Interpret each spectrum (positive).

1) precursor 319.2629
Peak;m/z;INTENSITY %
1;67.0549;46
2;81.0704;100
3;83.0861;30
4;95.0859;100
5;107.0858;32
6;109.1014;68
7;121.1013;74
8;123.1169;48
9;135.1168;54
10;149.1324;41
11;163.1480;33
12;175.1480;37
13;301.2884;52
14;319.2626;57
Ion formula C21H35O2+; adduct and structure open. tR 1075 s.
Peaks:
- 319.2626 precursor
- 175.1480 C13H19+ (loss of C8H16O2)
- 163.1480 C12H19+ (loss of C9H16O2)
- 149.1324 C11H17+ (loss of C10H18O2)
- 135.1168 C10H15+ (loss of C11H20O2)
- 123.1169 C9H15+ (loss of C12H20O2)
- 109.1014 C8H13+
- 107.0858 C8H11+
- 95.0859 C7H11+
- 83.0861 C6H11+
- 81.0704 C6H9+
- 67.0549 C5H7+

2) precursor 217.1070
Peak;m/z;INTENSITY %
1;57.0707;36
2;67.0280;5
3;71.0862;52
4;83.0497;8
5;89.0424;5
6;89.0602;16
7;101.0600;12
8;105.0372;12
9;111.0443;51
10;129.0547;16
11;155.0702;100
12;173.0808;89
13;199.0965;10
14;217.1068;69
Ion formula C10H17O5+; adduct and structure open. tR 1088 s.
Peaks:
- 217.1068 precursor
- 199.0965 C10H15O4+ (loss of H2O)
- 173.0808 C8H13O4+ (loss of C2H4O)
- 155.0702 C8H11O3+ (loss of C2H6O2)
- 129.0547 C6H9O3+ (loss of C4H8O2)
- 111.0443 C6H7O2+ (loss of C4H10O3)
- 101.0600 C5H9O2+ (loss of C5H8O3)
- 89.0602 C4H9O2+ (loss of C6H8O3)
- 83.0497 C5H7O+ (loss of C5H10O4)
- 71.0862 C5H11+ (loss of C5H6O5)
- 57.0707 C4H9+ (loss of C6H8O5)

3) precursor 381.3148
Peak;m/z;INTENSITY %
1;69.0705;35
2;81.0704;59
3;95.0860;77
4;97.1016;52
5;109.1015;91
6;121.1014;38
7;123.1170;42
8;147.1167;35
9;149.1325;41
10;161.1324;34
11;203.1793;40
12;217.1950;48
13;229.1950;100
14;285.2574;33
Tentative composition C27H41O+. tR 1091 s.
Peaks:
- 229.1950 C17H25+ (loss of C10H16O)
- 217.1950 C16H25+ (loss of C11H16O)
- 203.1793 C15H23+ (loss of C12H18O)
- 161.1324 C12H17+
- 149.1325 C11H17+
- 147.1167 C11H15+
- 123.1170 C9H15+
- 109.1015 C8H13+
- 97.1016 C7H13+
- 95.0860 C7H11+
- 81.0704 C6H9+
- 69.0705 C5H9+

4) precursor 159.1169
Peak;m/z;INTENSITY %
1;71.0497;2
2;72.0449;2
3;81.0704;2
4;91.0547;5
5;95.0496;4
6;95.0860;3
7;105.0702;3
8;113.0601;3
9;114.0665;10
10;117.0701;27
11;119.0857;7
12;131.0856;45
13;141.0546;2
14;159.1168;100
Ion formula C12H15+; adduct and structure open. tR 1092 s.
Peaks:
- 159.1168 precursor
- 131.0856 C10H11+ (loss of C2H4)
- 119.0857 C9H11+ (loss of C3H4)
- 117.0701 C9H9+ (loss of C3H6)
- 105.0702 C8H9+ (loss of C4H6)
- 95.0860 C7H11+ (loss of C5H4)
- 91.0547 C7H7+ (loss of C5H8)

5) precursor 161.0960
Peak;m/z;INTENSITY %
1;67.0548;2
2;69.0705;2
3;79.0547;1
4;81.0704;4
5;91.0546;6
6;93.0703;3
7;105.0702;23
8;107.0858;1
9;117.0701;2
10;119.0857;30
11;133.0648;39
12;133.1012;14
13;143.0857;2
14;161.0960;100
Ion formula C11H13O+; adduct and structure open. tR 1101 s.
Peaks:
- 161.0960 precursor
- 143.0857 C11H11+ (loss of H2O)
- 133.1012 C10H13+ (loss of CO)
- 133.0648 C9H9O+ (loss of C2H4)
- 119.0857 C9H11+ (loss of C2H2O)
- 117.0701 C9H9+ (loss of C2H4O)
- 105.0702 C8H9+ (loss of C3H4O)
- 93.0703 C7H9+ (loss of C4H4O)
- 91.0546 C7H7+ (loss of C4H6O)
- 81.0704 C6H9+ (loss of C5H4O)
- 69.0705 C5H9+ (loss of C6H4O)
- 67.0548 C5H7+ (loss of C6H6O)

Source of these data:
Organism listed for the study: Bathymodiolus antarcticus|1684310
Acquired on: Q Exactive
Preparation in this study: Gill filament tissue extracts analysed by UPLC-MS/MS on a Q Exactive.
Material: gill filament
Project: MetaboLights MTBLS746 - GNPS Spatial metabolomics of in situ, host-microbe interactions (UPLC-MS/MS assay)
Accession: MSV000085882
